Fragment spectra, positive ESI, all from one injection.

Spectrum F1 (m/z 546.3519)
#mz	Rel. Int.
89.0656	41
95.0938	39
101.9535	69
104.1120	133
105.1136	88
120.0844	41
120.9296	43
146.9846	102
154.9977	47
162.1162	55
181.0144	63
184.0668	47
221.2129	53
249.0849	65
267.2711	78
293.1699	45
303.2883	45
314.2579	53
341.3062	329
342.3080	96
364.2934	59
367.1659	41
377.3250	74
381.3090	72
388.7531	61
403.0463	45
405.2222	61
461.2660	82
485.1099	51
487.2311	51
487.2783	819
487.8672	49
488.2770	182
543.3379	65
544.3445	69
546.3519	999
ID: [M+Na]+ of LPC 18:0, C26H54NO7P. (p = 0.93). Retention time: 7.0 min.
Annotated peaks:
- 488.2770: C22H44NNaO7P+ loss of C4H10
- 487.2783: C23H45NaO7P+ loss of C3H9N
- 461.2660: C21H43NaO7P+ loss of C5H11N
- 341.3062: C21H41O3+
- 303.2883: C18H39O3+
- 146.9846: C4H4O4P+

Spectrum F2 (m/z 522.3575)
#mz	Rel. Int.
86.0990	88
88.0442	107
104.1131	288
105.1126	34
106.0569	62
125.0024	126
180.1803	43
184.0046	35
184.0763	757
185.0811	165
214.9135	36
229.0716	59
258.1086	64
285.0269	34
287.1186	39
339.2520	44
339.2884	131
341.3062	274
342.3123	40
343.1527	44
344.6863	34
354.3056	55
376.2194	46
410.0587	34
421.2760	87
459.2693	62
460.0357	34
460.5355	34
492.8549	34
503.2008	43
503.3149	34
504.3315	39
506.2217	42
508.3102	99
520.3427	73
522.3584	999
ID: The ion is C26H53NO7P+. Likely class: Glycerophospholipids. (p = 0.97). Retention time: 6.3 min.
Annotated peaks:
- 522.3584: C26H53NO7P+ precursor
- 341.3062: C21H41O3+
- 339.2884: C21H39O3+
- 339.2520: C20H35O4+
- 258.1086: C8H21NO6P+
- 184.0763: C12H10NO+

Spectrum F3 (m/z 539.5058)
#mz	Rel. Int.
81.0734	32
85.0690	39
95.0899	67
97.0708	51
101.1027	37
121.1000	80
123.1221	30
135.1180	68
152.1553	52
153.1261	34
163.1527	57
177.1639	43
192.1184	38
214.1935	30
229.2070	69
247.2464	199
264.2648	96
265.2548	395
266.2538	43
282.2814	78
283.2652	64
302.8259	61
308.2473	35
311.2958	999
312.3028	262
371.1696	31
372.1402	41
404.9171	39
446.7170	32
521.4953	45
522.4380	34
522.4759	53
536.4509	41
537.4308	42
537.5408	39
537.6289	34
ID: The ion is C34H67O4+. (p = 1.00). Retention time: 9.1 min.
Annotated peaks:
- 521.4953: C34H65O3+ loss of H2O
- 311.2958: C20H39O2+
- 283.2652: C18H35O2+
- 265.2548: C18H33O+
- 177.1639: C13H21+
- 135.1180: C10H15+
- 121.1000: C9H13+

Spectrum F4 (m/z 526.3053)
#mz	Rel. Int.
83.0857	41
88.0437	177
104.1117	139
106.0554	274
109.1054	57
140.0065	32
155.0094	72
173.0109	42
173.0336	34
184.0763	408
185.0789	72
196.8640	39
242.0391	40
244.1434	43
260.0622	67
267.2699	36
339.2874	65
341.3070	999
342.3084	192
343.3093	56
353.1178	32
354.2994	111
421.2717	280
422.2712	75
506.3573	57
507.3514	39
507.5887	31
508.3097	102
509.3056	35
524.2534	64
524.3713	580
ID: Not annotated. Retention time: 6.9 min.

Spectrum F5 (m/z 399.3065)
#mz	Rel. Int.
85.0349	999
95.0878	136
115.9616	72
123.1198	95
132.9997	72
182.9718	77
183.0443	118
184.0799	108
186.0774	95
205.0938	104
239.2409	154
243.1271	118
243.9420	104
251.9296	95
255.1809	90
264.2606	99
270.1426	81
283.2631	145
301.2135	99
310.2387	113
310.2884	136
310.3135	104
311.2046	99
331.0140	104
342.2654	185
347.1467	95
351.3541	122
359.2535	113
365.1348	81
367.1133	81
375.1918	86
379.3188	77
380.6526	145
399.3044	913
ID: Not annotated. Retention time: 6.6 min.

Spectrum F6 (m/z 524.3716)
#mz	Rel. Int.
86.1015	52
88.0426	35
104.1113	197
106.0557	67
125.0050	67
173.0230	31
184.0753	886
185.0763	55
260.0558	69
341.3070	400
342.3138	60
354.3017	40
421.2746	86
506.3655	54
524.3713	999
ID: Tentative: LPC 18:0 (C26H54NO7P, [M+H]+). Branching and the place of the chain on the backbone are not determined. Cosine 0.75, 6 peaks. Retention time: 6.9 min.
Annotated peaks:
- 524.3713: C26H55NO7P+ precursor
- 341.3070: C21H41O3+
- 184.0753: C12H10NO+

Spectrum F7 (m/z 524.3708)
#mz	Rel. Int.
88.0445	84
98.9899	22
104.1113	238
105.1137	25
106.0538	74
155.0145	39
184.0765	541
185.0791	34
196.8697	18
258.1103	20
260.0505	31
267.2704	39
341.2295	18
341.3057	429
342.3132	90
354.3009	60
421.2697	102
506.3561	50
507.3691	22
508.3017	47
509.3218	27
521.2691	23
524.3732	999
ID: The ion is C26H55NO7P+. Likely class: Glycerophospholipids. (p = 1.00). Retention time: 6.9 min.
Annotated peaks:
- 524.3732: C26H55NO7P+ precursor
- 421.2697: C21H42O6P+
- 354.3009: C21H40NO3+
- 341.3057: C21H41O3+
- 267.2704: C18H35O+
- 184.0765: C12H10NO+

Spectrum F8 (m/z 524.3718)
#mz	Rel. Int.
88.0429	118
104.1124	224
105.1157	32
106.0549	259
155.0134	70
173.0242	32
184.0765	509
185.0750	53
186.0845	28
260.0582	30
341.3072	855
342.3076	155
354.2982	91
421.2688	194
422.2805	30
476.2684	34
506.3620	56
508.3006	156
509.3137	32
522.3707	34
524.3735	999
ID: The ion is C26H55NO7P+. (p = 1.00). Retention time: 6.9 min.
Annotated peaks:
- 524.3735: C26H55NO7P+ precursor
- 506.3620: C26H53NO6P+ loss of H2O
- 421.2688: C21H42O6P+
- 354.2982: C21H40NO3+
- 341.3072: C21H41O3+
- 184.0765: C12H10NO+

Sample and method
Species: Homo sapiens
Acquired on: impact
Material: feces
Time: day 6
Clinical group: healthy
Method: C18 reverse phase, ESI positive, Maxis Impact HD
Extract: ethanol-water (9:1)
Project: Malawi Legume Study
